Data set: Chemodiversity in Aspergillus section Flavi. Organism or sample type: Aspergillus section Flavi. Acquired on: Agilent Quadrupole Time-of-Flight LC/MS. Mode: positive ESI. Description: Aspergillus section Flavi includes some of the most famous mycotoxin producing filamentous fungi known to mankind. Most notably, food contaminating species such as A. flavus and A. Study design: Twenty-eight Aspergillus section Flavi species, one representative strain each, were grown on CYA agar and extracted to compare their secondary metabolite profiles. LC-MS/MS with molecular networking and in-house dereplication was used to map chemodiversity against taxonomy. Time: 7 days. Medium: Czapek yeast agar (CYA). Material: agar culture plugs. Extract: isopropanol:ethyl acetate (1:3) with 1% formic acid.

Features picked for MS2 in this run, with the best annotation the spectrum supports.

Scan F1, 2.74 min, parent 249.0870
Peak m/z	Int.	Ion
221.8712	7
188.0909	4
187.0864	41	C11H11N2O+ (CH2O3 lost)
172.0613	9
169.0402	10
160.0757	100	C10H10NO+ (C2H3NO3 lost)
159.0561	17
146.0588	6	C9H8NO+
145.0516	6
142.0633	8
134.0601	8	C8H8NO+
133.0644	50	C9H9O+
133.0519	21	C8H7NO+•
132.0797	21	C9H10N+
132.0431	5	C8H6NO+
131.0580	6
120.0443	16	C7H6NO+
119.0490	33	C8H7O+
118.0400	8
117.0570	10
115.0533	16	C9H7+
114.9037	8
108.0515	7
107.0579	12
107.0487	27	C7H7O+
106.0630	4
105.0693	30	C8H9+
105.0331	27	C7H5O+
104.0485	10	C7H6N+
95.0485	8	C6H7O+
92.0501	8	C6H6N+
91.0542	17	C7H7+
79.0539	17	C6H7+
77.0390	14	C6H5+
68.0496	18	C4H6N+
41.0384	7	C3H5+
Interpretation: C12H13N2O4+; most likely C12H12N2O4 as [M+H]+. No structure assigned.
Structure candidates for C12H12N2O4 [M+H]+, most likely first: 4-Hydroxyphenobarbital, CCC1(c2ccc(O)cc2)C(=O)NC(=O)NC1=O 41%; O=C1NC(=O)C(CCO)(c2ccccc2)C(=O)N1 12%; none of these 47%

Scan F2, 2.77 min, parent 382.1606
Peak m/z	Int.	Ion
364.2055	2
364.1501	89	C17H22N3O6+ (H2O lost)
346.2216	3
304.1293	18	C15H18N3O4+ (C2H6O3 lost)
264.0880	19	C16H12N2O2+•
263.1001	5
246.0746	4
245.0914	2
236.0937	4
231.0972	95	C9H15N2O5+
220.1512	2
218.0813	37	C12H12NO3+
215.0440	2
190.0851	26	C11H12NO2+
190.0116	2
186.0984	4
185.1419	3
185.0915	89	C8H13N2O3+
182.0910	3
179.0686	5
171.0753	100	C7H11N2O3+
170.0441	13	C7H8NO4+
157.0974	19	C7H13N2O2+
143.0807	5	C6H11N2O2+
142.0495	79	C6H8NO3+
126.0522	3
125.0709	18	C6H9N2O+
119.0811	89	C4H11N2O2+
119.0496	2
115.0862	5	C5H11N2O+
114.0924	3
114.0547	43	C5H8NO2+
107.0474	10	C5H5N3+•
102.0545	24	C4H8NO2+
83.0606	6	C4H7N2+
59.0601	53	C2H7N2+
Interpretation: C17H24N3O7+; most likely C17H23N3O7 as [M+H]+. No structure assigned. Class: Carboxylic acids and derivatives.

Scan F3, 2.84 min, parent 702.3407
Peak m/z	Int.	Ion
547.2814	14	C21H39N8O9+
530.2588	21
402.1984	43
400.1829	9	C16H26N5O7+
358.1727	19
345.1787	60
340.1618	18
327.1682	12
303.1660	19
301.1505	66
285.1542	11
284.1251	13	C13H14N7O+
281.1239	11
277.0790	10	C9H9N8O3+
258.1070	13	C10H16N3O5+
230.1133	49
228.0993	15	C10H10N7+
226.1175	10	C10H16N3O3+
220.1055	13
188.1032	100	C7H14N3O3+
186.0870	23	C7H12N3O3+
173.0908	15	C7H13N2O3+
171.0759	33	C7H11N2O3+
170.0912	12	C7H12N3O2+
145.0973	45	C6H13N2O2+
131.0814	94	C5H11N2O2+
130.0973	13	C5H12N3O+
129.0660	24	C5H9N2O2+
128.0701	58	C6H10NO2+
127.0847	48
114.0556	34	C5H8NO2+
101.0699	15	C4H9N2O+
86.0601	60	C4H8NO+
83.0600	11	C4H7N2+
70.0646	17	C4H8N+
68.0491	13	C4H6N+
Interpretation: C28H48N9O12+; most likely C28H47N9O12 as [M+H]+. No structure assigned. Class: Carboxylic acids and derivatives.
Structure candidates for C28H47N9O12 [M+H]+, most likely first: CC(=O)N(O)CCCC1NC(=O)CNC(=O)CNC(=O)C(C)NC(=O)C(CCCN(O)C(C)=O)NC(=O)C(CCCN(O)C(C)=O)NC1=O (in silico) 15%; CC(=O)N(O)CCCC1N=C(O)CN=C(O)C(C)N=C(O)CN=C(O)C(CCCN(O)C(C)=O)N=C(O)C(CCCN(O)C(C)=O)N=C1O 5%; none of these 80%

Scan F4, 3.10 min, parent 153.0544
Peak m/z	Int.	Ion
107.0478	23
79.0537	14	C6H7+ (C2H2O3 lost)
77.0992	2
77.0386	100	C6H5+ (C2H4O3 lost)
63.0226	4
55.0181	5	C3H3O+ (C5H6O2 lost)
52.9480	3
51.0227	30	C4H3+
42.0328	4
Interpretation: The ion is C8H9O3+.

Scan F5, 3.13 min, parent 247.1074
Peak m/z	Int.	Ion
247.1067	46	C13H15N2O3+ precursor
230.1773	2
230.1051	100	C13H14N2O2+•
229.0974	2
206.0793	6
187.0861	64	C11H11N2O+ (C2H4O2 lost)
176.0690	6
163.0850	4
161.0703	4
148.0619	2
146.0596	43	C9H8NO+
136.0733	3
134.0602	15	C8H8NO+
120.0805	4	C8H10N+
119.0479	5	C8H7O+
115.9788	3
107.0471	4
98.0592	3
91.0532	4	C7H7+
87.0990	4
77.0378	3
71.0482	3
Interpretation: C13H15N2O3+; most likely C13H14N2O3 as [M+H]+. No structure assigned.
Structure candidates for C13H14N2O3 [M+H]+, most likely first: CC(=O)c1c(C)n([O-])c2cc(C)c(C)cc2[n+]1=O 19%; none of these 81%

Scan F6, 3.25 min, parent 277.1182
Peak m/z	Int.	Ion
277.1175	58	C14H17N2O4+ precursor
260.1145	100	C14H16N2O3+•
259.1061	3
231.1139	4
231.0579	3
225.0995	3
213.1004	3
201.1021	4	C12H13N2O+ (C2H4O3 lost)
194.0503	3
192.0816	3
191.0816	13	C10H11N2O2+ (C4H6O2 lost)
188.0933	8
187.0859	5	C11H11N2O+ (C3H6O3 lost)
177.0652	72	C9H9N2O2+
174.0792	12	C10H10N2O+•
160.0629	30	C9H8N2O+•
159.0542	3
150.0553	4	C8H8NO2+
149.0708	8	C8H9N2O+
147.0682	4
141.0783	4
134.0593	3
133.0507	2
119.0610	4
119.0352	3
101.0592	13	C5H9O2+
87.0442	10	C4H7O2+
84.9591	3
83.0495	18	C5H7O+
73.0289	2
59.0478	4
55.0542	19	C4H7+
43.0168	4	C2H3O+
41.0251	5
Interpretation: C14H17N2O4+; most likely C14H16N2O4 as [M+H]+. No structure assigned.

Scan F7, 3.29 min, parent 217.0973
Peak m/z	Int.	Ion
200.0928	34
199.0867	83	C12H11N2O+ (H2O lost)
174.0786	21	C10H10N2O+•
173.0685	12
172.0631	31	C10H8N2O+•
171.0896	16
156.0816	15
151.0349	7
147.0776	9
147.0401	11
146.0823	6
146.0598	27	C9H8NO+ (C3H5NO lost)
145.0522	100	C9H7NO+•
135.0434	17	C8H7O2+ (C4H6N2 lost)
134.0599	13	C8H8NO+ (C4H5NO lost)
133.0502	25
132.0428	21
122.0598	17	C7H8NO+ (C5H5NO lost)
120.0447	12	C7H6NO+ (C5H7NO lost)
119.0478	33
118.0656	16	C8H8N+ (C4H5NO2 lost)
117.0564	9
110.0169	11
107.0487	21	C7H7O+
102.0335	11	C7H4N+
91.0535	25	C7H7+
90.0465	6
82.0522	7
80.0491	22	C5H6N+
79.0549	6	C6H7+
79.0401	16
70.0649	14	C4H8N+
68.9639	7
67.9802	8
65.0369	12
56.0482	12
Interpretation: C12H13N2O2+; most likely C12H12N2O2 as [M+H]+. No structure assigned.
Structure candidates for C12H12N2O2 [M+H]+, most likely first: O=C1c2ccccc2CN2C(=NO)CCC12 10%; none of these 90%

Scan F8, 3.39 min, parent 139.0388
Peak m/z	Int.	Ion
139.0386	14	C7H7O3+ precursor
111.0443	34	C6H7O2+ (CO lost)
97.9908	3
95.0481	4
93.0336	100	C6H5O+ (CH2O2 lost)
65.0383	23	C5H5+ (C2H2O3 lost)
56.9650	2
Interpretation: The ion is C7H7O3+.

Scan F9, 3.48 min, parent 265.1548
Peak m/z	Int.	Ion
159.0104	3
156.0444	4
143.0819	4	C6H11N2O2+
142.0629	6
134.0451	3
133.0544	4
132.0805	18	C9H10N+
131.0490	9	C9H7O+
130.0657	15	C9H8N+
121.0636	3
121.0110	5
120.0793	9
119.0488	7	C8H7O+
118.0647	58	C8H8N+
117.0700	34	C9H9+
117.0571	8
115.0546	19	C9H7+
107.0473	6
105.0685	4
103.0527	11
100.0748	3
98.0941	5
91.0538	46	C7H7+
89.0365	4
87.0323	6
85.0532	5
77.0386	10	C6H5+
73.0890	4
60.0808	19	C3H10N+
59.0728	45
58.0870	5
58.0646	100	C3H8N+
56.0489	5	C3H6N+
43.0176	6	C2H3O+
42.0338	4
41.0387	5	C3H5+
Interpretation: The ion is C14H21N2O3+.
Structure candidates for C14H21N2O3 [M]+, most likely first: C[N+](C)(C)CC(=O)NC(Cc1ccccc1)C(=O)O (in silico) 22%; none of these 78%

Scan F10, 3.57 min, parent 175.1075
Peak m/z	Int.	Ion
129.0372	2
86.0964	100	C5H12N+ (C2H3NO3 lost)
56.9649	2
44.0492	25	C2H6N+
43.0541	5	C3H7+
Interpretation: C7H15N2O3+; most likely C7H14N2O3 as [M+H]+. No structure assigned. Class: Carboxylic acids and derivatives.
Structure candidates for C7H14N2O3 [M+H]+, most likely first: CC(C)CC(NC(N)=O)C(=O)O 26%; CC(C)CC(N)C(=O)NC(=O)O (in silico) 5%; none of these 69%

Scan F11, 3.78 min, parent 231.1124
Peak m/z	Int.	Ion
231.1129	100	C13H15N2O2+ precursor
214.1106	17	C13H14N2O+•
214.0845	1	C13H12NO2+ (NH3 lost)
213.1008	2	C13H13N2O+ (H2O lost)
196.0634	1
188.1077	1
188.0701	1	C11H10NO2+ (C2H5N lost)
176.0685	1
160.0760	1	C10H10NO+ (C3H5NO lost)
158.0964	3	C11H12N+ (C2H3NO2 lost)
156.9969	1
147.0664	1
146.0585	1
130.0656	1	C9H8N+
129.0700	1	C10H9+
112.8993	1
100.9966	1
86.0956	1
Interpretation: The ion is C13H15N2O2+.
Structure candidates for C13H14N2O2 [M+H]+, most likely first: COc1ccc2[nH]c3c(c2c1)CCCC3=NO 8%; COc1ccc2c(c1)C1(CCN=C1C)C(=O)N2 3%; none of these 89%

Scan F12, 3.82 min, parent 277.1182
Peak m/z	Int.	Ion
277.1180	97	C14H17N2O4+ precursor
261.1184	2
260.2001	3
260.1152	100	C14H16N2O3+•
259.1404	2
259.1094	9
231.1127	3
218.0675	16	C11H10N2O3+•
215.1167	3
191.0566	4
190.9109	3
177.0654	56	C9H9N2O2+
174.0660	8
173.0704	5	C10H9N2O+
160.0630	26	C9H8N2O+•
148.0636	8
141.0778	6
126.0561	6
120.0427	4
112.1111	2
107.0470	4
99.0912	7	C5H11N2+
99.0300	2
96.0809	2
96.0677	3
84.9579	3
72.0807	3
55.0414	4
Interpretation: C14H17N2O4+; most likely C14H16N2O4 as [M+H]+. No structure assigned.
